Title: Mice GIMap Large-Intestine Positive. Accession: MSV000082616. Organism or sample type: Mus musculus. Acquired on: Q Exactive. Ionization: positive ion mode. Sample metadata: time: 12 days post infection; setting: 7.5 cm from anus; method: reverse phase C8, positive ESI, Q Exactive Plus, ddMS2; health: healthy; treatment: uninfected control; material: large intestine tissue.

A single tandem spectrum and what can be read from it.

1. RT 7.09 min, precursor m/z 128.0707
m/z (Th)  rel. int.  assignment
55.055  0.17  C4H7+ loss of C2H3NO2
56.050  0.02
57.045  0.25
58.065  0.03
70.065  0.05  C4H8N+ loss of C2H2O2
72.081  0.03
80.050  0.03
82.037  0.02
82.065  1.00  C5H8N+ loss of CH2O2
83.049  0.03
84.081  0.03
86.060  0.13  C4H8NO+ loss of C2H2O
100.076  0.17  C5H10NO+ loss of CO
110.032  0.06
110.060  0.08  C6H8NO+ loss of H2O
111.044  0.03
128.071  0.80  C6H10NO2+ precursor
Identity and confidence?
Composition C6H10NO2+; not identified further.
